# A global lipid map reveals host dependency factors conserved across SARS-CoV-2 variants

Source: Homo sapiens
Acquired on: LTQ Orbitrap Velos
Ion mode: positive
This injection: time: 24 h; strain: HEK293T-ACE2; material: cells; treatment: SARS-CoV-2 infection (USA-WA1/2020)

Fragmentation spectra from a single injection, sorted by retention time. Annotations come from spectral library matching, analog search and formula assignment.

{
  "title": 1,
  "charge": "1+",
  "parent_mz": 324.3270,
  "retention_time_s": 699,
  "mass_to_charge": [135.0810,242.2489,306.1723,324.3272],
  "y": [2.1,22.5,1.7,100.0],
  "assignment": ["","C15H32NO+ (C6H10 lost)","","C21H42NO+ precursor"]
}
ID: Ion formula C21H42NO+; adduct and structure open.

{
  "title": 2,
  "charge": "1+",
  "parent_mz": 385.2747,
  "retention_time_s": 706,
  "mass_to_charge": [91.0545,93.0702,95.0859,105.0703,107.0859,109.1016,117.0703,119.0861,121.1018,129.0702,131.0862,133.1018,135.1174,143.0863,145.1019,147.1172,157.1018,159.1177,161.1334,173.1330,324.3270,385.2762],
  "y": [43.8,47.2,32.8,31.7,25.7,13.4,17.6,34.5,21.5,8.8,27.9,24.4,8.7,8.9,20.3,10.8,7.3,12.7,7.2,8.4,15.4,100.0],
  "assignment": ["C7H7+","C7H9+","C7H11+","C8H9+","C8H11+","C8H13+","C9H9+","C9H11+","C9H13+","C10H9+","C10H11+","C10H13+","C10H15+","C11H11+","C11H13+","C11H15+","C12H13+","C12H15+","C12H17+","C13H17+","","C25H37O3+ precursor"]
}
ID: Ion formula C25H37O3+; adduct and structure open.

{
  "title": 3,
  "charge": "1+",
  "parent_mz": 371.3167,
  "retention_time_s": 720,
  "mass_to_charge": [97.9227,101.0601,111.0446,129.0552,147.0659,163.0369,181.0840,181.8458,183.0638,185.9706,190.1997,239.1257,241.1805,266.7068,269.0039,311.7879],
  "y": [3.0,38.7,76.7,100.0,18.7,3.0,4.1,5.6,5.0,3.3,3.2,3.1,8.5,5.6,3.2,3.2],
  "assignment": ["","C5H9O2+","C6H7O2+","C6H9O3+","C6H11O4+","","","","","","","","C14H25O3+ (C8H18O lost)","","",""]
}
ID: [M+H]+ of C22H42O4. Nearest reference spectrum Di(2-ethylhexyl) adipate, CCCCC(CC)COC(=O)CCCCC(=O)OCC(CC)CCCC; the fit is partial, so an isomer is as likely. Class: Lipids and lipid-like molecules / Fatty Acyls.

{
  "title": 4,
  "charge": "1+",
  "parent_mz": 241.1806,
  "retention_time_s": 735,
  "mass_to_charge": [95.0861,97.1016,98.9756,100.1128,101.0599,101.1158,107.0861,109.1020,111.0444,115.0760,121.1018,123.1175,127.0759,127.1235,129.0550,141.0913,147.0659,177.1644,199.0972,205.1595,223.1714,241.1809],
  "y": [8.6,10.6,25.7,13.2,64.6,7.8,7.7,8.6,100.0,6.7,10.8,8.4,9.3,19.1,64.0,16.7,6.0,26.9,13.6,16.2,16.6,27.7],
  "assignment": ["C7H11+ (C7H14O3 lost)","C7H13+ (C7H12O3 lost)","","","C5H9O2+ (C9H16O lost)","","C8H11+ (C6H14O3 lost)","C8H13+ (C6H12O3 lost)","C6H7O2+ (C8H18O lost)","C6H11O2+ (C8H14O lost)","C9H13+ (C5H12O3 lost)","C9H15+ (C5H10O3 lost)","C7H11O2+ (C7H14O lost)","","C6H9O3+ (C8H16 lost)","C8H13O2+ (C6H12O lost)","","C13H21+ (CH2O2 + H2O lost)","","C14H21O+ (2 H2O lost)","","C14H25O3+ precursor"]
}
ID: Ion formula C14H25O3+; adduct and structure open.

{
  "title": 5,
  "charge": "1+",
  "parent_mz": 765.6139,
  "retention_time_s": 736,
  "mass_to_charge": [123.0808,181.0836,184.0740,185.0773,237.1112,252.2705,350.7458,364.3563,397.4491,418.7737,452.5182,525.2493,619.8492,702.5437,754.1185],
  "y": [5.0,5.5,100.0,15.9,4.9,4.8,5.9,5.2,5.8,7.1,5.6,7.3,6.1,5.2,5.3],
  "assignment": ["C8H11O+","C5H13N2O5+","C5H15NO4P+","","","C17H34N+","","","","","","","","C39H77NO7P+ (C2H9NO lost)",""]
}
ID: C41H86N2O8P+; most likely C41H82NO8P as [M+NH4]+. No structure assigned. Likely class: Glycerophospholipids.

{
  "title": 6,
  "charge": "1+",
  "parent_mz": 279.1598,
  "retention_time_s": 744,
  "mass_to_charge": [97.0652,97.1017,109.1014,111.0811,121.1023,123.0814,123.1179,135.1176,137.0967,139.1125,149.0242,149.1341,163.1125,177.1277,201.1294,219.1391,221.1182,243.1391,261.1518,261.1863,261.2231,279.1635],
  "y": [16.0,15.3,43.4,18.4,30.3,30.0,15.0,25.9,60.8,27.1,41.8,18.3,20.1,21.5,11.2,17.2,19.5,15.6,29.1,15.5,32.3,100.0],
  "assignment": ["C6H9O+ (C10H14O3 lost)","C7H13+ (C9H10O4 lost)","C8H13+ (C8H10O4 lost)","C7H11O+ (C9H12O3 lost)","C9H13+ (C7H10O4 lost)","C8H11O+ (C8H12O3 lost)","C9H15+ (C7H8O4 lost)","C10H15+ (C6H8O4 lost)","C9H13O+ (C7H10O3 lost)","C9H15O+ (C7H8O3 lost)","C8H5O3+ (C8H18O lost)","C11H17+ (C5H6O4 lost)","C11H15O+ (C5H8O3 lost)","C12H17O+ (C4H6O3 lost)","","C14H19O2+ (C2H4O2 lost)","C13H17O3+ (C3H6O lost)","C16H19O2+ (2 H2O lost)","","","","C16H23O4+ precursor"]
}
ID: Ion formula C16H23O4+; adduct and structure open.

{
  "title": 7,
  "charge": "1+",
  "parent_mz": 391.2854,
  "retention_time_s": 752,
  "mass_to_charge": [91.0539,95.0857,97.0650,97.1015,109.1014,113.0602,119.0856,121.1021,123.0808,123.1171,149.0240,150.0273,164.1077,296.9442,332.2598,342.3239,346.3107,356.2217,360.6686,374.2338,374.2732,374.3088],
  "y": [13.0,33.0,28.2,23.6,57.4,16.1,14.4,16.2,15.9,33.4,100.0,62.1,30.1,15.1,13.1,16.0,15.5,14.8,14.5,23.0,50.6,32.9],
  "assignment": ["C7H7+","C7H11+","C6H9O+","C7H13+","C8H13+","C6H9O2+","C9H11+","C9H13+","C8H11O+","C9H15+","C8H5O3+","","","","","","","","","","",""]
}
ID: Ion formula C24H39O4+; adduct and structure open.

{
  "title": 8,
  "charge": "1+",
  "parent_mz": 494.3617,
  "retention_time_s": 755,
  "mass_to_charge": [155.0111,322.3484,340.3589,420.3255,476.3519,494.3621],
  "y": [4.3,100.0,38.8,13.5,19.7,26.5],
  "assignment": ["C3H8O5P+","C22H44N+ (C3H9O6P lost)","C22H46NO+ (C3H7O5P lost)","C22H47NO4P+ (C3H6O2 lost)","C25H51NO5P+ (H2O lost)","C25H53NO6P+ precursor"]
}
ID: [M+H]+ of LPE O-20:1, C25H52NO6P.

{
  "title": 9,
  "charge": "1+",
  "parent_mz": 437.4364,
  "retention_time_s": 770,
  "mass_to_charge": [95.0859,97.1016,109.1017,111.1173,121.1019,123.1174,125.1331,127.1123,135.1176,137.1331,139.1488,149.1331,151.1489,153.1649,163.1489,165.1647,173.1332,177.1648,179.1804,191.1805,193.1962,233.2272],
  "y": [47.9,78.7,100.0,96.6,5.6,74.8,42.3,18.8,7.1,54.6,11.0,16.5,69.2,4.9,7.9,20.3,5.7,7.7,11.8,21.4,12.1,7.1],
  "assignment": ["C7H11+","C7H13+","C8H13+","C8H15+","C9H13+","C9H15+","C9H17+","C8H15O+","C10H15+","C10H17+","C10H19+","C11H17+","C11H19+","C11H21+","C12H19+","C12H21+","","C13H21+","C13H23+","C14H23+","C14H25+","C17H29+"]
}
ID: Ion formula C29H57O2+; adduct and structure open.

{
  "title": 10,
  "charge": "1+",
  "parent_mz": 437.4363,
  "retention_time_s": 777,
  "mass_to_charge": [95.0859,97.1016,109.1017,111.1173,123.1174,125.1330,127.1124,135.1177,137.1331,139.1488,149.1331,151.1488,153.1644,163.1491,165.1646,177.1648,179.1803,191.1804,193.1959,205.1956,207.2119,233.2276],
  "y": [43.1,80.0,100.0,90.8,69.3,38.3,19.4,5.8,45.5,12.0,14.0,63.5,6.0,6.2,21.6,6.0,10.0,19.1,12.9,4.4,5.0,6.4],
  "assignment": ["C7H11+","C7H13+","C8H13+","C8H15+","C9H15+","C9H17+","C8H15O+","C10H15+","C10H17+","C10H19+","C11H17+","C11H19+","C11H21+","C12H19+","C12H21+","C13H21+","C13H23+","C14H23+","C14H25+","C15H25+","C15H27+","C17H29+"]
}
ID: Ion formula C29H57O2+; adduct and structure open.

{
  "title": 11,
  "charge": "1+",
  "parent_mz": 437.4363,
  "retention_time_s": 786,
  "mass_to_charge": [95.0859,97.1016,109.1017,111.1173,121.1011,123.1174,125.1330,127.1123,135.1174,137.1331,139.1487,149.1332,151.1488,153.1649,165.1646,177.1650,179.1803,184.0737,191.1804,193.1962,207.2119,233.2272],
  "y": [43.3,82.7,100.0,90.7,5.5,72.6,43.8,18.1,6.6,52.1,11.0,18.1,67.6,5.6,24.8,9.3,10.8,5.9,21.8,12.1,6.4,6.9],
  "assignment": ["C7H11+","C7H13+","C8H13+","C8H15+","C9H13+","C9H15+","C9H17+","C8H15O+","C10H15+","C10H17+","C10H19+","C11H17+","C11H19+","C11H21+","C12H21+","C13H21+","C13H23+","","C14H23+","C14H25+","C15H27+","C17H29+"]
}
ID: Ion formula C29H57O2+; adduct and structure open.

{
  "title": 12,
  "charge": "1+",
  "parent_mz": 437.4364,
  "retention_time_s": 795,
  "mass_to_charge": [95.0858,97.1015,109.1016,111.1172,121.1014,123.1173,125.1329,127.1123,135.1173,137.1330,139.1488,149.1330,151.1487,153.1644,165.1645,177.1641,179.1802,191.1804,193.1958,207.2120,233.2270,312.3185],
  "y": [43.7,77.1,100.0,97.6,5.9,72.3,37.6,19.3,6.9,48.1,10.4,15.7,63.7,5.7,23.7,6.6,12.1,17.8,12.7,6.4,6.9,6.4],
  "assignment": ["C7H11+","C7H13+","C8H13+","C8H15+","C9H13+","C9H15+","C9H17+","C8H15O+","C10H15+","C10H17+","C10H19+","C11H17+","C11H19+","C11H21+","C12H21+","C13H21+","C13H23+","C14H23+","C14H25+","C15H27+","C17H29+",""]
}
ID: Ion formula C29H57O2+; adduct and structure open.

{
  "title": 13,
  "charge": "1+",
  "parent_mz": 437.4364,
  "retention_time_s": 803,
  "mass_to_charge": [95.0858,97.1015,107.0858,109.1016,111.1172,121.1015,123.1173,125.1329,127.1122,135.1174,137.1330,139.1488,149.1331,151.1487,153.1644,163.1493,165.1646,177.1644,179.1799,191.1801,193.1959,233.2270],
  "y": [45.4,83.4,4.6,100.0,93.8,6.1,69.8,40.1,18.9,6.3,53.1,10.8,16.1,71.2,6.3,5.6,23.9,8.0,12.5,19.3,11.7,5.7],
  "assignment": ["C7H11+","C7H13+","C8H11+","C8H13+","C8H15+","C9H13+","C9H15+","C9H17+","C8H15O+","C10H15+","C10H17+","C10H19+","C11H17+","C11H19+","C11H21+","C12H19+","C12H21+","C13H21+","C13H23+","C14H23+","C14H25+","C17H29+"]
}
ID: Ion formula C29H57O2+; adduct and structure open.

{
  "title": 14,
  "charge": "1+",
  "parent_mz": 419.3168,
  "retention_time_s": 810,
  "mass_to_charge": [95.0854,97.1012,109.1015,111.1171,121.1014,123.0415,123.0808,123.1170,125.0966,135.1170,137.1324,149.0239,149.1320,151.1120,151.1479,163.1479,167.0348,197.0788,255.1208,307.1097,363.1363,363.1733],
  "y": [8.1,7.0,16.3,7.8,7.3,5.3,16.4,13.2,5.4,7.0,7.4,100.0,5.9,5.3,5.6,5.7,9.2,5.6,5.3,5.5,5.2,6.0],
  "assignment": ["C7H11+","C7H13+","C8H13+","C8H15+","C9H13+","","C8H11O+","C9H15+","C8H13O+","C10H15+","C10H17+","C8H5O3+","","C10H15O+","C11H19+","C12H19+","C8H7O4+","","","","",""]
}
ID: Ion formula C26H43O4+; adduct and structure open. Likely class: Benzene and substituted derivatives.

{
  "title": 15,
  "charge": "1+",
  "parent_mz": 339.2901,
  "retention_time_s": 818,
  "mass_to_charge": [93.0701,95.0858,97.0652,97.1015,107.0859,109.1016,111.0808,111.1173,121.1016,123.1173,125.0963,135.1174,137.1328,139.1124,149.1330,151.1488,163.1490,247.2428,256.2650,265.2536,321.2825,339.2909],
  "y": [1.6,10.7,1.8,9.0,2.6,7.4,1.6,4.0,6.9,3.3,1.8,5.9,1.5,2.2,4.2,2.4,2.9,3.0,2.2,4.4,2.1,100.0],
  "assignment": ["C7H9+","C7H11+","C6H9O+","C7H13+","C8H11+","C8H13+","C7H11O+","C8H15+","C9H13+","C9H15+","C8H13O+","C10H15+","C10H17+","C9H15O+","C11H17+ (C10H22O3 lost)","C11H19+ (C10H20O3 lost)","C12H19+ (C9H20O3 lost)","C18H31+ (C3H8O3 lost)","","C18H33O+ (C3H6O2 lost)","","C21H39O3+ precursor"]
}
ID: Ion formula C21H39O3+; adduct and structure open.

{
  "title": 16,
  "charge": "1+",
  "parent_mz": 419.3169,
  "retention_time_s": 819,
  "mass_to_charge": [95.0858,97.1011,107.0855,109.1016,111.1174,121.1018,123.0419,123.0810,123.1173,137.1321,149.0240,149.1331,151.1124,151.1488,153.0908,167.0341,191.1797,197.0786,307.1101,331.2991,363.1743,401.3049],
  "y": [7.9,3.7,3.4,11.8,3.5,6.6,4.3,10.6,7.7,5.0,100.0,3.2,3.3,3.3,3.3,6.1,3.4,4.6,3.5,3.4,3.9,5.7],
  "assignment": ["C7H11+","","","C8H13+","","C9H13+","","C8H11O+","C9H15+","C10H17+","C8H5O3+","","","","","C8H7O4+","","","","","","C26H41O3+ (H2O lost)"]
}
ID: Ion formula C26H43O4+; adduct and structure open. Likely class: Benzene and substituted derivatives.

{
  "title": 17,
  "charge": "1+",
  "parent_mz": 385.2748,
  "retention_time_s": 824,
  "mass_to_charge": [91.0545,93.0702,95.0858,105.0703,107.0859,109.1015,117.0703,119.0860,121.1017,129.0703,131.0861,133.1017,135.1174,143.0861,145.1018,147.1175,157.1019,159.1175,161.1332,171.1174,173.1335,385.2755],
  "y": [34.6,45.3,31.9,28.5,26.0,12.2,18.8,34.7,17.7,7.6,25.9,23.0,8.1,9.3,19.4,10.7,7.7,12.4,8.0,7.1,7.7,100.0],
  "assignment": ["C7H7+","C7H9+","C7H11+","C8H9+","C8H11+","C8H13+","C9H9+","C9H11+","C9H13+","C10H9+","C10H11+","C10H13+","C10H15+","C11H11+","C11H13+","C11H15+","C12H13+","C12H15+","C12H17+","C13H15+","C13H17+","C25H37O3+ precursor"]
}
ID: Ion formula C25H37O3+; adduct and structure open.

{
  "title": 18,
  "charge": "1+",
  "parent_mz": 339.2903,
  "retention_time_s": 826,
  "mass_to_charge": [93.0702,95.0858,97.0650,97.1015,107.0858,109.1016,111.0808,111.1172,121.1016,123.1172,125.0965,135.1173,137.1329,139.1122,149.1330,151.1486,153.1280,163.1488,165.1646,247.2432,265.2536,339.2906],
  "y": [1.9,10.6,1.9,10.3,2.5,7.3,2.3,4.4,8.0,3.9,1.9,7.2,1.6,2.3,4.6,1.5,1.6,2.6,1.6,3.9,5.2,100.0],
  "assignment": ["C7H9+","C7H11+","C6H9O+","C7H13+","C8H11+","C8H13+","C7H11O+","C8H15+","C9H13+","C9H15+","C8H13O+","C10H15+","C10H17+","C9H15O+","C11H17+ (C10H22O3 lost)","C11H19+ (C10H20O3 lost)","C10H17O+ (C11H22O2 lost)","C12H19+ (C9H20O3 lost)","C12H21+ (C9H18O3 lost)","C18H31+ (C3H8O3 lost)","C18H33O+ (C3H6O2 lost)","C21H39O3+ precursor"]
}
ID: Ion formula C21H39O3+; adduct and structure open.

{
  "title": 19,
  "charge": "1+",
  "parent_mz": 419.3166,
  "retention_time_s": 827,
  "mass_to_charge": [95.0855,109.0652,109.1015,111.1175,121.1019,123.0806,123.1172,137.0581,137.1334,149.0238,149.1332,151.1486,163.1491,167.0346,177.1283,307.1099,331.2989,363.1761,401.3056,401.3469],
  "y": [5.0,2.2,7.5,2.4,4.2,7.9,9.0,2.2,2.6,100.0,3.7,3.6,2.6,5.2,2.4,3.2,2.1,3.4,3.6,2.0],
  "assignment": ["C7H11+","","C8H13+","","C9H13+","C8H11O+","C9H15+","","","C8H5O3+","","","","C8H7O4+","","","","","",""]
}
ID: Ion formula C26H43O4+; adduct and structure open. Likely class: Benzene and substituted derivatives.

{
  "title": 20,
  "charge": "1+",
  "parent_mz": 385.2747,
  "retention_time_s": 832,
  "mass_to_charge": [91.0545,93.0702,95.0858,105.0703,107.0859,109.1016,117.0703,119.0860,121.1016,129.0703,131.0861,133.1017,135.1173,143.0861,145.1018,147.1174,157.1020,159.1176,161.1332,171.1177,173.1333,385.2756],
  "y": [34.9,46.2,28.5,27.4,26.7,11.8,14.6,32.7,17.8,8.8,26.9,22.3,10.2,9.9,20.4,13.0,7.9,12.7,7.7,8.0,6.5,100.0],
  "assignment": ["C7H7+","C7H9+","C7H11+","C8H9+","C8H11+","C8H13+","C9H9+","C9H11+","C9H13+","C10H9+","C10H11+","C10H13+","C10H15+","C11H11+","C11H13+","C11H15+","C12H13+","C12H15+","C12H17+","C13H15+","C13H17+","C25H37O3+ precursor"]
}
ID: Ion formula C25H37O3+; adduct and structure open.

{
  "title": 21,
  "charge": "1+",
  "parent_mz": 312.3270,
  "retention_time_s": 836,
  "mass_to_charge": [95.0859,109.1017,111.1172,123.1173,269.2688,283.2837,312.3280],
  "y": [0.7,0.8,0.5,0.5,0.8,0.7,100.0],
  "assignment": ["C7H11+","C8H13+","C8H15+","C9H15+ (C11H27NO lost)","","","C20H42NO+ precursor"]
}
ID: Ion formula C20H42NO+; adduct and structure open.

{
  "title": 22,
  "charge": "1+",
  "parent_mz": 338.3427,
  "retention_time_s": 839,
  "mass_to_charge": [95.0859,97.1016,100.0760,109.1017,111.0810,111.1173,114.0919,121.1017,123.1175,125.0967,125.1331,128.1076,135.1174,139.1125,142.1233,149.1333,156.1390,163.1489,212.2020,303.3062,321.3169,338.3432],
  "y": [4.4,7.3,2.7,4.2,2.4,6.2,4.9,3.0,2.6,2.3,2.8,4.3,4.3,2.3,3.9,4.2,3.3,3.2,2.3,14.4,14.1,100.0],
  "assignment": ["C7H11+","C7H13+","C5H10NO+","C8H13+","C7H11O+","C8H15+","C6H12NO+","C9H13+","C9H15+","C8H13O+","C9H17+","C7H14NO+","C10H15+","C9H15O+ (C13H29N lost)","C8H16NO+ (C14H28 lost)","C11H17+ (C11H27NO lost)","C9H18NO+ (C13H26 lost)","C12H19+ (C10H25NO lost)","C13H26NO+ (C9H18 lost)","C22H39+ (H2O + NH3 lost)","C22H41O+ (NH3 lost)","C22H44NO+ precursor"]
}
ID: C22H43NO, seen as [M+H]+: FA 22:1 amide. Compound class: fatty acid amide.

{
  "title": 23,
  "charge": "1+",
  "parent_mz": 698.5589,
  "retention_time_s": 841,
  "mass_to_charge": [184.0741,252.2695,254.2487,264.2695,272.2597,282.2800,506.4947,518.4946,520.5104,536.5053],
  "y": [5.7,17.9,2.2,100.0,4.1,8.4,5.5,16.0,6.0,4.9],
  "assignment": ["","C17H34N+","","C18H34N+","C16H34NO2+","C18H36NO+","C33H64NO2+ (C7H12O6 lost)","C34H64NO2+ (C6H12O6 lost)","C34H66NO2+ (C6H10O6 lost)","C34H66NO3+ (C6H10O5 lost)"]
}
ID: Fragments are those of a hexosylceramide. Mass fits HexCer 18:1;O2/16:1, C40H75NO8, as [M+H]+.

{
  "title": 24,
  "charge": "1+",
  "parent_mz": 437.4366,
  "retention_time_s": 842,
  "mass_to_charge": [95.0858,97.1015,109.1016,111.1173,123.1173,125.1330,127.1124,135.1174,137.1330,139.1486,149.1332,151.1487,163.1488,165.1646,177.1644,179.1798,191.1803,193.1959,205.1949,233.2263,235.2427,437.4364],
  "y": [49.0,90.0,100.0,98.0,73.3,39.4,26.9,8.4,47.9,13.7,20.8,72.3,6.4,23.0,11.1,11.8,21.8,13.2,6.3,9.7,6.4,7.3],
  "assignment": ["C7H11+","C7H13+","C8H13+","C8H15+","C9H15+","C9H17+","C8H15O+","C10H15+","C10H17+","C10H19+","C11H17+","C11H19+","C12H19+","C12H21+","C13H21+","C13H23+","C14H23+","C14H25+","","C17H29+","C17H31+","C29H57O2+ precursor"]
}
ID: Ion formula C29H57O2+; adduct and structure open.

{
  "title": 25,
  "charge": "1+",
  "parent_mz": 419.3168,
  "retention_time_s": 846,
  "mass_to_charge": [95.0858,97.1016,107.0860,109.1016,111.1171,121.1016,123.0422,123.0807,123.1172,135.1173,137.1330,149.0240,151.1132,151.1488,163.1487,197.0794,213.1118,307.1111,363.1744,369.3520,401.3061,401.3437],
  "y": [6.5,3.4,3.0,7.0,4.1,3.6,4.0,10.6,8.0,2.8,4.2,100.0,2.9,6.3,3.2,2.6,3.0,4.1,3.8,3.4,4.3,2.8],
  "assignment": ["C7H11+","","","C8H13+","C8H15+","","","C8H11O+","C9H15+","","C10H17+","C8H5O3+","","C11H19+","","","","","","","C26H41O3+ (H2O lost)",""]
}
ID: Ion formula C26H43O4+; adduct and structure open. Likely class: Benzene and substituted derivatives.
